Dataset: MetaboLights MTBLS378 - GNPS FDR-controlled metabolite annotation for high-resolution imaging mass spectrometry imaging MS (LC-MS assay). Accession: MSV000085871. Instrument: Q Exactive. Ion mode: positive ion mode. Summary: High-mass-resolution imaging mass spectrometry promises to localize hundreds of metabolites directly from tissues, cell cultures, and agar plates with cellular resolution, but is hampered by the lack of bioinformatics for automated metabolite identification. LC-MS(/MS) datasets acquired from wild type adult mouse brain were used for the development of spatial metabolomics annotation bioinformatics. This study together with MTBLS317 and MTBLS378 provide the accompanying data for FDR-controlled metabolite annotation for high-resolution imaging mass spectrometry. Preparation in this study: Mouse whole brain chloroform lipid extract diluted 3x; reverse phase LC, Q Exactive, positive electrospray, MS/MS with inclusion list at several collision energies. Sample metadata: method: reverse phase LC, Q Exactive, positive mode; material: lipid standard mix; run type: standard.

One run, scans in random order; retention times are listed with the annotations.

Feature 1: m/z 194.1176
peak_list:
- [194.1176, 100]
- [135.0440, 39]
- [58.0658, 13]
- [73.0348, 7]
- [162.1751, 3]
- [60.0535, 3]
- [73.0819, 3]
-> Likely formula C11H15NO2 ([M+H]+, ion C11H16NO2+). Eluted at 2 s.
Structure candidates for C11H15NO2 [M+H]+, most likely first: 1,3-Benzodioxolylbutanamine, CCC(N)Cc1ccc2c(c1)OCO2 (0.10) | CNC(C)Cc1cccc(C(=O)O)c1 (in silico) (0.05) | 3-[[ethyl(methyl)amino]methyl]benzoic acid, CCN(C)Cc1cccc(C(=O)O)c1 (0.03) | something else (0.82)
Peak assignments: 58.0658 C3H8N+ | 135.0440 C8H7O2+ | 194.1176 C11H16NO2+ (precursor)

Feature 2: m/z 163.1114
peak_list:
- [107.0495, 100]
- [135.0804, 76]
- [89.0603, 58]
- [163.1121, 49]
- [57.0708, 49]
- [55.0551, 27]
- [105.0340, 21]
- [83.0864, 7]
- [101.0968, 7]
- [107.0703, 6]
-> Composition C11H15O+; not identified further. Eluted at 123 s.
Peak assignments: 55.0551 C4H7+ | 57.0708 C4H9+ | 83.0864 C6H11+ | 105.0340 C7H5O+ | 107.0495 C7H7O+ | 135.0804 C9H11O+ | 163.1121 C11H15O+ (precursor)

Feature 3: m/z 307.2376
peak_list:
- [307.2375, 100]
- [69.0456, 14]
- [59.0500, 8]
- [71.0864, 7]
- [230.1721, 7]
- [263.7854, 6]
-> Composition C18H31N2O2+; not identified further. Eluted at 237 s.
Peak assignments: 59.0500 C3H7O+ | 69.0456 C3H5N2+ | 71.0864 C5H11+ | 307.2375 C18H31N2O2+ (precursor)

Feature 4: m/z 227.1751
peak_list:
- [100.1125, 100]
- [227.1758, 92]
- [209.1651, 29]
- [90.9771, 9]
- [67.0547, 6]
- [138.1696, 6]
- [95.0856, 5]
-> Composition C12H23N2O2+; not identified further. Eluted at 5 s.
Peak assignments: 67.0547 C5H7+ | 95.0856 C7H11+ | 100.1125 C6H14N+ | 209.1651 C12H21N2O+ | 227.1758 C12H23N2O2+ (precursor)

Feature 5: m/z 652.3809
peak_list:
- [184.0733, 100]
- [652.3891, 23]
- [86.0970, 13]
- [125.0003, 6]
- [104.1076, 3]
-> Best ion formula, uncertain: C31H59NO11P+. Eluted at 125 s.
Peak assignments: 86.0970 C5H12N+ | 652.3891 C31H59NO11P+ (precursor)

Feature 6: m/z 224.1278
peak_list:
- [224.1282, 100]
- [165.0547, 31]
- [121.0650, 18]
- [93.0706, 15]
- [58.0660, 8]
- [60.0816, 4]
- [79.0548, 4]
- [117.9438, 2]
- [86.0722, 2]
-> Composition C12H18NO3+; not identified further. Eluted at 1 s.
Peak assignments: 58.0660 C3H8N+ | 60.0816 C3H10N+ | 79.0548 C6H7+ | 93.0706 C7H9+ | 121.0650 C8H9O+ | 165.0547 C9H9O3+ | 224.1282 C12H18NO3+ (precursor)

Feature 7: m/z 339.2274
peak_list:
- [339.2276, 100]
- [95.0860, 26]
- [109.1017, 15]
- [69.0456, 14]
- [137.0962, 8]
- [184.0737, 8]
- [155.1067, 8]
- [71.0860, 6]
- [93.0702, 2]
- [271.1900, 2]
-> Best ion formula, uncertain: C18H31N2O4+. Eluted at 163 s.
Peak assignments: 69.0456 C3H5N2+ | 71.0860 C5H11+ | 93.0702 C7H9+ | 95.0860 C7H11+ | 109.1017 C8H13+ | 137.0962 C9H13O+ | 155.1067 C9H15O2+ | 339.2276 C18H31N2O4+ (precursor)

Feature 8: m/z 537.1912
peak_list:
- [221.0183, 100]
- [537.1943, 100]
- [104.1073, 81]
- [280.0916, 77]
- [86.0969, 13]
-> Composition C16H40N2NaO12P2+; not identified further. Eluted at 66 s.
Peak assignments: 86.0969 C5H12N+ | 104.1073 C5H14NO+ | 537.1943 C16H40N2NaO12P2+ (precursor)

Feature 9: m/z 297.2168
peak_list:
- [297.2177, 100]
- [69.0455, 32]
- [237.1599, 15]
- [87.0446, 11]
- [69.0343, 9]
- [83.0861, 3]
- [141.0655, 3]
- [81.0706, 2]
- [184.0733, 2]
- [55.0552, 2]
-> Best ion formula, uncertain: C16H29N2O3+. Eluted at 87 s.
Peak assignments: 55.0552 C4H7+ | 69.0343 C4H5O+ | 69.0455 C3H5N2+ | 81.0706 C6H9+ | 83.0861 C6H11+ | 87.0446 C4H7O2+ | 141.0655 C6H9N2O2+ | 237.1599 C13H21N2O2+ | 297.2177 C16H29N2O3+ (precursor)

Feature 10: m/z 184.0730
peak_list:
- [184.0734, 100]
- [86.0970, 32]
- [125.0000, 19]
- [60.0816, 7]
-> Composition C5H15NO4P+; not identified further. Eluted at 123 s.
Peak assignments: 60.0816 C3H10N+ | 86.0970 C5H12N+

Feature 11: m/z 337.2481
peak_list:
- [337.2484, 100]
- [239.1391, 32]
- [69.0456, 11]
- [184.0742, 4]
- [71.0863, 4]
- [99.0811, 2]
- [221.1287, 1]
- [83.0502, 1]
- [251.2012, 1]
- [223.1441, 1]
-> Best ion formula, uncertain: C19H33N2O3+. Eluted at 152 s.
Peak assignments: 69.0456 C3H5N2+ | 71.0863 C5H11+ | 99.0811 C6H11O+ | 239.1391 C12H19N2O3+ | 337.2484 C19H33N2O3+ (precursor)

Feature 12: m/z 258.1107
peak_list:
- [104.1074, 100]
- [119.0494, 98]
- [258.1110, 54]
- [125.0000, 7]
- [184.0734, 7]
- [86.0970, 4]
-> Composition C8H21NO6P+; not identified further. Likely class: Glycerophospholipids. Eluted at 150 s.
Peak assignments: 86.0970 C5H12N+ | 104.1074 C5H14NO+ | 119.0494 C8H7O+ | 258.1110 C8H21NO6P+ (precursor)

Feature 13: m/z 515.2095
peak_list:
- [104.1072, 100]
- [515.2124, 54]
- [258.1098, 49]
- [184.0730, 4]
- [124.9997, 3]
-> Composition C16H41N2O12P2+; not identified further. Likely class: Glycerophospholipids. Eluted at 66 s.
Structure candidates for C8H20NO6P [2M+H]+, most likely first: Glycero-3-phosphocholine, C[N+](C)(C)CCOP(=O)([O-])OCC(O)CO (0.30) | something else (0.70)
Peak assignments: 104.1072 C5H14NO+ | 258.1098 C12H18O6+• | 515.2124 C16H41N2O12P2+ (precursor)

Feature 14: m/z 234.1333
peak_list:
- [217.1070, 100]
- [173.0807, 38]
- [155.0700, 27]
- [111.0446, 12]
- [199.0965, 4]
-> Composition C10H20NO5+; not identified further. Eluted at 2 s.
Peak assignments: 111.0446 C6H7O2+ | 155.0700 C8H11O3+ | 173.0807 C8H13O4+ | 217.1070 C10H17O5+

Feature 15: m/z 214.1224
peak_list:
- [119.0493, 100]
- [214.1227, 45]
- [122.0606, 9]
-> Composition C14H16NO+; not identified further. Eluted at 347 s.
Peak assignments: 119.0493 C8H7O+ | 122.0606 C7H8NO+ | 214.1227 C14H16NO+ (precursor)

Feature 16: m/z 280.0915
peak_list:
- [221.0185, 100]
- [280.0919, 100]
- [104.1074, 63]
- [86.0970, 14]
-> Best structure, with high confidence: Glycero-3-phosphocholine, C[N+](C)(C)CCOP(=O)([O-])OCC(O)CO (C8H20NO6P, [M+Na]+). Eluted at 87 s.
Structure candidates for C8H20NO6P [M+Na]+, most likely first: Glycero-3-phosphocholine, C[N+](C)(C)CCOP(=O)([O-])OCC(O)CO (0.98) | something else (0.02)
Peak assignments: 86.0970 C5H12N+ | 104.1074 C5H14NO+ choline | 221.0185 C5H11NaO6P+ (piece *CCOP(=O)([O-])OCC(O)CO) | 280.0919 C8H20NNaO6P+ (precursor)

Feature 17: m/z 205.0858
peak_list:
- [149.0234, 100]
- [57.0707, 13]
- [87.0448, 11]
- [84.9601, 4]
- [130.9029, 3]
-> Composition C12H13O3+; not identified further. Eluted at 4 s.
Peak assignments: 57.0707 C4H9+ | 87.0448 C4H7O2+ | 149.0234 C8H5O3+

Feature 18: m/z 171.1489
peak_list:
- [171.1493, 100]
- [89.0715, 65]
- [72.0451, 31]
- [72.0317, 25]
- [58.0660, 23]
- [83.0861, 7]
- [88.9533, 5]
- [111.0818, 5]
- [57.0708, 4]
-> Likely formula C9H18N2O ([M+H]+, ion C9H19N2O+). Eluted at 1 s.
Structure candidates for C9H18N2O [M+H]+, most likely first: 3-Cyclohexyl-1,1-dimethylurea, CN(C)C(=O)NC1CCCCC1 (0.21) | something else (0.79)
Peak assignments: 57.0708 C4H9+ | 58.0660 C3H8N+ | 72.0451 C3H6NO+ | 83.0861 C6H11+ | 89.0715 C3H9N2O+ | 111.0818 C7H11O+ | 171.1493 C9H19N2O+ (precursor)

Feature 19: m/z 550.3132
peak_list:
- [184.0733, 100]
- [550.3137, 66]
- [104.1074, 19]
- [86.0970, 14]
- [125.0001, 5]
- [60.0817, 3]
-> Composition C26H49NO9P+; not identified further. Eluted at 102 s.
Peak assignments: 86.0970 C5H12N+ | 104.1074 C5H14NO+ | 550.3137 C26H49NO9P+ (precursor)

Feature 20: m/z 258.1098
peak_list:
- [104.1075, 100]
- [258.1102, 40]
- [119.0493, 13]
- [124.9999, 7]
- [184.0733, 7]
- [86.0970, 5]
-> C8H20NO6P, seen as [M+H]+. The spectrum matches Glycero-3-phosphocholine, P(=O)([O-])(OCC[N+](C)(C)C)OCC(O)CO (MSI level 2). Eluted at 118 s.
Peak assignments: 86.0970 C5H12N+ | 104.1075 C5H14NO+ | 258.1102 C8H21NO6P+ (precursor)

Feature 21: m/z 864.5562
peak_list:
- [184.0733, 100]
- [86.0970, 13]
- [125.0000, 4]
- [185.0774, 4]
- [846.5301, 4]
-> The ion is best explained as C51H79NO8P+. Eluted at 123 s.
Peak assignments: 86.0970 C5H12N+

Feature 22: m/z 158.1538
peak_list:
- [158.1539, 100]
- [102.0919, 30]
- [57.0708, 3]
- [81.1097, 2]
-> Likely formula C9H19NO ([M+H]+, ion C9H20NO+). Eluted at 64 s.
Structure candidates for C9H19NO [M+H]+, most likely first: N-tert-butyl-2,2-dimethylpropanamide, CC(C)(C)NC(=O)C(C)(C)C (0.23) | 3-(tert-butylamino)pentan-2-one, CCC(NC(C)(C)C)C(C)=O (0.07) | something else (0.70)
Peak assignments: 57.0708 C4H9+ | 102.0919 C5H12NO+ | 158.1539 C9H20NO+ (precursor)

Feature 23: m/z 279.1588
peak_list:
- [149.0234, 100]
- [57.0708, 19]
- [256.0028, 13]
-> Likely formula C16H22O4 ([M+H]+, ion C16H23O4+). Likely class: Benzene and substituted derivatives. Eluted at 266 s.
Structure candidates for C16H22O4 [M+H]+, most likely first: Dibutyl phthalate, CCCCOC(=O)c1ccccc1C(=O)OCCCC (0.14) | Diisobutyl phthalate, CC(C)COC(=O)c1ccccc1C(=O)OCC(C)C (0.07) | something else (0.79)
Peak assignments: 57.0708 C4H9+ | 149.0234 C8H5O3+

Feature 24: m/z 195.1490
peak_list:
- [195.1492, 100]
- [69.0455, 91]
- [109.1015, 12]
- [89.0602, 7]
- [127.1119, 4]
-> Best ion formula, uncertain: C11H19N2O+. May be an in-source fragment. Eluted at 79 s.
Peak assignments: 69.0455 C3H5N2+ | 109.1015 C8H13+ | 127.1119 C8H15O+ | 195.1492 C11H19N2O+ (precursor)

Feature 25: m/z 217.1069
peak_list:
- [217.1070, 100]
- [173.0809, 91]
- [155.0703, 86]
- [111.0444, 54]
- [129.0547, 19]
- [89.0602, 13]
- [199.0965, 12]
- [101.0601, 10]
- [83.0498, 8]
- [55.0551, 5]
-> Composition C10H17O5+; not identified further. Eluted at 119 s.
Peak assignments: 55.0551 C4H7+ | 83.0498 C5H7O+ | 89.0602 C4H9O2+ | 101.0601 C5H9O2+ | 111.0444 C6H7O2+ | 129.0547 C6H9O3+ | 155.0703 C8H11O3+ | 173.0809 C8H13O4+ | 199.0965 C10H15O4+ | 217.1070 C10H17O5+ (precursor)

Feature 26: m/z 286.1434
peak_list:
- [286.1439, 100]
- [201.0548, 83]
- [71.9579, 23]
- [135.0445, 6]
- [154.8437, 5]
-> Composition C17H20NO3+; not identified further. Likely class: Benzodioxoles. Eluted at 223 s.
Peak assignments: 135.0445 C8H7O2+ | 201.0548 C12H9O3+ | 286.1439 C17H20NO3+ (precursor)
